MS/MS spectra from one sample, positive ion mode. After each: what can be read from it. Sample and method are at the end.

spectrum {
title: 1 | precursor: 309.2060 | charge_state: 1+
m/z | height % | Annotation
309.2059 | 100 | C18H29O4+ (precursor)
291.1953 | 56 | C18H27O3+ (H2O lost)
291.1592 | 29 | 
273.1848 | 29 | C18H25O2+ (2 H2O lost)
233.1536 | 26 | C15H21O2+ (C3H8O2 lost)
207.1380 | 36 | C13H19O2+ (C5H10O2 lost)
189.1273 | 31 | C13H17O+ (C5H12O3 lost)
177.0912 | 26 | C11H13O2+ (C7H16O2 lost)
151.1115 | 12 | C10H15O+ (C8H14O3 lost)
151.0754 | 39 | C9H11O2+ (C9H18O2 lost)
149.0963 | 29 | C10H13O+ (C8H16O3 lost)
145.1012 | 24 | C11H13+ (C7H16O4 lost)
123.0807 | 21 | C8H11O+ (C10H18O3 lost)
119.0854 | 21 | C9H11+ (C9H18O4 lost)
111.0807 | 23 | C7H11O+ (C11H18O3 lost)
109.1012 | 37 | C8H13+
109.0645 | 13 | C7H9O+
95.0854 | 25 | C7H11+
}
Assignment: Level 4: C18H29O4+. Observed at 7.5 min.

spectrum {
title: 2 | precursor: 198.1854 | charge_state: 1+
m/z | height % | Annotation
198.1855 | 72 | C12H24NO+ (precursor)
181.1584 | 39 | C12H21O+ (NH3 lost)
163.1484 | 53 | C12H19+ (H2O + NH3 lost)
125.0960 | 8 | C8H13O+ (C4H11N lost)
114.0915 | 12 | C6H12NO+ (C6H12 lost)
111.0805 | 5 | C7H11O+ (C5H13N lost)
107.0855 | 23 | C8H11+ (C4H13NO lost)
100.0756 | 6 | C5H10NO+ (C7H14 lost)
97.1012 | 22 | C7H13+ (C5H11NO lost)
97.0649 | 9 | C6H9O+ (C6H15N lost)
95.0856 | 7 | C7H11+ (C5H13NO lost)
91.0543 | 100 | C7H7+ (C5H17NO lost)
85.9608 | 5 | 
83.0856 | 43 | C6H11+ (C6H13NO lost)
81.0699 | 11 | C6H9+ (C6H15NO lost)
}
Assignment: Composition C12H24NO+; not identified further. Observed at 7.4 min.

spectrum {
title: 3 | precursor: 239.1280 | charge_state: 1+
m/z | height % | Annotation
239.1279 | 95 | C13H19O4+ (precursor)
221.1537 | 4 | 
221.1173 | 18 | C13H17O3+ (H2O lost)
197.1173 | 100 | C11H17O3+ (C2H2O lost)
193.1224 | 15 | C12H17O2+ (CH2O2 lost)
181.0858 | 20 | C10H13O3+ (C3H6O lost)
179.1067 | 45 | C11H15O2+ (C2H4O2 lost)
153.0911 | 18 | C9H13O2+ (C4H6O2 lost)
151.1116 | 13 | C10H15O+ (C3H4O3 lost)
139.0754 | 11 | C8H11O2+ (C5H8O2 lost)
133.1010 | 5 | C10H13+ (C3H6O4 lost)
111.0804 | 6 | C7H11O+ (C6H8O3 lost)
109.1013 | 22 | C8H13+ (C5H6O4 lost)
99.0442 | 4 | C5H7O2+ (C8H12O2 lost)
85.0285 | 6 | C4H5O2+ (C9H14O2 lost)
83.0493 | 32 | C5H7O+ (C8H12O3 lost)
}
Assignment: C13H19O4+; most likely C13H18O4 as [M+H]+. No structure assigned. Observed at 7.6 min.

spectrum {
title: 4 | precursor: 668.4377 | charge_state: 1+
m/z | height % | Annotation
668.4374 | 100 | C36H62NO10+ (precursor)
650.4268 | 17 | C36H60NO9+ (H2O lost)
632.4147 | 5 | C36H58NO8+ (2 H2O lost)
298.2012 | 11 | C16H28NO4+
280.1903 | 8 | C16H26NO3+
175.1483 | 6 | C13H19+
155.1068 | 7 | C9H15O2+
137.0963 | 5 | C9H13O+
133.1011 | 5 | C10H13+
121.1012 | 13 | C9H13+
119.0857 | 8 | C9H11+
111.0805 | 9 | C7H11O+
109.1012 | 4 | C8H13+
107.0855 | 10 | C8H11+
95.0856 | 5 | C7H11+
93.0700 | 6 | C7H9+
88.0394 | 32 | C3H6NO2+
85.0649 | 5 | C5H9O+
}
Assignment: Composition C36H62NO10+; not identified further. Observed at 7.6 min.

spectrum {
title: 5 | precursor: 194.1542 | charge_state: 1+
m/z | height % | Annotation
194.1540 | 100 | C12H20NO+ (precursor)
152.1068 | 2 | C9H14NO+ (C3H6 lost)
135.0441 | 22 | 
124.0759 | 4 | C7H10NO+ (C5H10 lost)
112.0757 | 44 | C6H10NO+ (C6H10 lost)
110.0600 | 2 | C6H8NO+ (C6H12 lost)
107.0490 | 2 | C7H7O+ (C5H13N lost)
98.0600 | 9 | C5H8NO+ (C7H12 lost)
96.0809 | 3 | C6H10N+ (C6H10O lost)
84.0809 | 9 | C5H10N+ (C7H10O lost)
}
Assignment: Composition C12H20NO+; not identified further. Observed at 7.6 min.

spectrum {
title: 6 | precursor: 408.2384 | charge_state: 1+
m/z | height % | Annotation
391.2119 | 14 | C22H31O6+ (NH3 lost)
373.2002 | 13 | C22H29O5+ (H2O + NH3 lost)
355.1913 | 5 | C22H27O4+ (2 H2O + NH3 lost)
347.2218 | 100 | C21H31O4+ (CH3NO2 lost)
345.2058 | 15 | C21H29O4+ (CH5NO2 lost)
329.2108 | 9 | C21H29O3+ (CH5NO3 lost)
327.1958 | 5 | C21H27O3+ (CH7NO3 lost)
311.2010 | 9 | C21H27O2+ (CH7NO4 lost)
287.2007 | 14 | C19H27O2+ (C3H7NO4 lost)
283.2037 | 5 | 
274.1914 | 4 | 
273.1849 | 55 | C18H25O2+ (C4H9NO4 lost)
269.1892 | 9 | C19H25O+ (C3H9NO5 lost)
255.1742 | 22 | C18H23O+ (C4H11NO5 lost)
213.1638 | 14 | C16H21+ (C6H13NO6 lost)
211.1479 | 33 | C16H19+ (C6H15NO6 lost)
159.1170 | 8 | C12H15+
131.0857 | 10 | C10H11+
}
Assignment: Composition C22H34NO6+; not identified further. Observed at 7.4 min.

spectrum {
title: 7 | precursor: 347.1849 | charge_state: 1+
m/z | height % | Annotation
347.1837 | 100 | C20H27O5+ (precursor)
329.1739 | 22 | C20H25O4+ (H2O lost)
329.1391 | 4 | 
311.1627 | 9 | 
301.1790 | 10 | C19H25O3+ (CH2O2 lost)
287.1645 | 5 | C18H23O3+ (C2H4O2 lost)
283.1688 | 13 | C19H23O2+ (CH2O2 + H2O lost)
269.1537 | 4 | C18H21O2+ (C2H6O3 lost)
209.1324 | 4 | C16H17+ (C4H10O5 lost)
171.1167 | 4 | C13H15+ (C7H12O5 lost)
157.1008 | 7 | C12H13+ (C8H14O5 lost)
145.1013 | 5 | C11H13+
133.1008 | 4 | C10H13+
121.1015 | 4 | C9H13+
119.0854 | 8 | C9H11+
107.0854 | 5 | C8H11+
95.0855 | 4 | C7H11+
93.0698 | 5 | C7H9+
}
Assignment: Composition C20H27O5+; not identified further. Observed at 7.5 min.

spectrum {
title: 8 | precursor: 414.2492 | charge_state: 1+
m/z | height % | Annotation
285.1848 | 19 | C19H25O2+ (C2H11NO5 lost)
214.1437 | 25 | C11H20NO3+
207.1014 | 22 | C12H15O3+
201.1120 | 39 | C10H17O4+
183.1017 | 100 | C10H15O3+
165.0912 | 65 | C10H13O2+
143.0704 | 50 | C7H11O3+
140.1073 | 19 | C8H14NO+
139.1120 | 27 | C9H15O+
137.0963 | 21 | C9H13O+
125.0598 | 37 | C7H9O2+
123.0804 | 22 | C8H11O+
109.0650 | 31 | C7H9O+
107.0856 | 17 | C8H11+
97.0648 | 18 | C6H9O+
95.0856 | 34 | C7H11+
95.0492 | 29 | C6H7O+
83.0493 | 36 | C5H7O+
}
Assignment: C21H36NO7+; most likely C21H35NO7 as [M+H]+. No structure assigned. Observed at 7.5 min.

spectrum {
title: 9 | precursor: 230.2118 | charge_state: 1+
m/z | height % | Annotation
230.2122 | 15 | C13H28NO2+ (precursor)
212.2015 | 32 | C13H26NO+ (H2O lost)
195.1745 | 60 | C13H23O+ (H2O + NH3 lost)
177.1639 | 100 | C13H21+ (2 H2O + NH3 lost)
139.1119 | 19 | 
135.1168 | 31 | C10H15+ (C3H13NO2 lost)
125.0962 | 20 | C8H13O+ (C5H15NO lost)
121.1013 | 46 | C9H13+ (C4H15NO2 lost)
111.1169 | 18 | C8H15+ (C5H13NO2 lost)
111.0805 | 20 | C7H11O+ (C6H17NO lost)
109.1014 | 17 | C8H13+ (C5H15NO2 lost)
107.0856 | 22 | C8H11+ (C5H17NO2 lost)
97.1013 | 50 | C7H13+ (C6H15NO2 lost)
97.0649 | 18 | C6H9O+ (C7H19NO lost)
95.0856 | 43 | C7H11+ (C6H17NO2 lost)
93.0700 | 12 | C7H9+ (C6H19NO2 lost)
83.0857 | 32 | C6H11+ (C7H17NO2 lost)
81.0701 | 31 | C6H9+ (C7H19NO2 lost)
}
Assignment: Composition C13H28NO2+; not identified further. Likely class: Fatty Acyls. Observed at 7.6 min.

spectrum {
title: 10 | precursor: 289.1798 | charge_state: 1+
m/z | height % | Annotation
289.1796 | 72 | C18H25O3+ (precursor)
271.1693 | 100 | C18H23O2+ (H2O lost)
253.1592 | 17 | C18H21O+ (2 H2O lost)
243.1746 | 18 | C17H23O+ (CH2O2 lost)
231.1383 | 49 | C15H19O2+ (C3H6O lost)
229.1581 | 20 | C16H21O+ (C2H4O2 lost)
225.1640 | 11 | C17H21+ (CH2O2 + H2O lost)
213.1279 | 22 | C15H17O+ (C3H8O2 lost)
211.1490 | 24 | C16H19+ (C2H6O3 lost)
189.1275 | 11 | C13H17O+ (C5H8O2 lost)
187.1125 | 13 | C13H15O+ (C5H10O2 lost)
185.1322 | 12 | C14H17+ (C4H8O3 lost)
173.0962 | 12 | C12H13O+ (C6H12O2 lost)
149.0963 | 47 | C10H13O+ (C8H12O2 lost)
119.0856 | 10 | C9H11+ (C9H14O3 lost)
95.0856 | 15 | C7H11+ (C11H14O3 lost)
93.0701 | 11 | C7H9+ (C11H16O3 lost)
90.9767 | 34 | 
}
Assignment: Composition C18H25O3+; not identified further. Observed at 7.6 min.

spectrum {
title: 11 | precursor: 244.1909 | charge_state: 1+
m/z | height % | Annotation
226.1804 | 100 | C13H24NO2+ (H2O lost)
208.1696 | 8 | C13H22NO+ (2 H2O lost)
198.1852 | 5 | C12H24NO+ (CH2O2 lost)
181.1588 | 6 | C12H21O+ (CH5NO2 lost)
180.1748 | 31 | C12H22N+ (CH2O2 + H2O lost)
173.1326 | 5 | C13H17+ (H9NO3 lost)
163.1482 | 16 | C12H19+ (CH7NO3 lost)
121.1012 | 5 | C9H13+ (C4H13NO3 lost)
107.0856 | 6 | C8H11+ (C5H15NO3 lost)
97.1013 | 5 | C7H13+ (C6H13NO3 lost)
95.0856 | 7 | C7H11+ (C6H15NO3 lost)
83.0857 | 7 | C6H11+ (C7H15NO3 lost)
81.0701 | 8 | C6H9+ (C7H17NO3 lost)
}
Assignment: C13H26NO3+; most likely C13H25NO3 as [M+H]+. No structure assigned. Observed at 7.4 min.
Ranked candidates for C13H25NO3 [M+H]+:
- 13-amino-13-oxotridecanoic acid, NC(=O)CCCCCCCCCCCC(=O)O (in silico) (21%)
- other (79%)

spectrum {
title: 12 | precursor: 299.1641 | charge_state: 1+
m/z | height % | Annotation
299.1639 | 100 | C19H23O3+ (precursor)
281.1531 | 18 | C19H21O2+ (H2O lost)
263.1432 | 9 | C19H19O+ (2 H2O lost)
255.1380 | 12 | C17H19O2+ (C2H4O lost)
253.1585 | 9 | C18H21O+ (CH2O2 lost)
241.1218 | 4 | C16H17O2+ (C3H6O lost)
239.1431 | 10 | C17H19O+ (C2H4O2 lost)
223.1117 | 7 | C16H15O+ (C3H8O2 lost)
213.1276 | 4 | C15H17O+ (C4H6O2 lost)
197.1323 | 4 | C15H17+ (C4H6O3 lost)
195.1168 | 8 | C15H15+ (C4H8O3 lost)
173.0961 | 15 | C12H13O+ (C7H10O2 lost)
157.1013 | 4 | C12H13+ (C7H10O3 lost)
147.0805 | 4 | C10H11O+ (C9H12O2 lost)
145.1006 | 5 | C11H13+ (C8H10O3 lost)
135.0805 | 8 | C9H11O+ (C10H12O2 lost)
121.0650 | 8 | C8H9O+ (C11H14O2 lost)
107.0854 | 3 | C8H11+ (C11H12O3 lost)
}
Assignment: Composition C19H23O3+; not identified further. Observed at 7.5 min.

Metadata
Source given for the study: environmental samples
MS platform: Q Exactive
Extract: solid phase extraction (PPL), methanol
Material: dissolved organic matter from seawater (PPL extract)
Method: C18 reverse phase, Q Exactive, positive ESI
Study: Lab ETNP 2017 and 2018
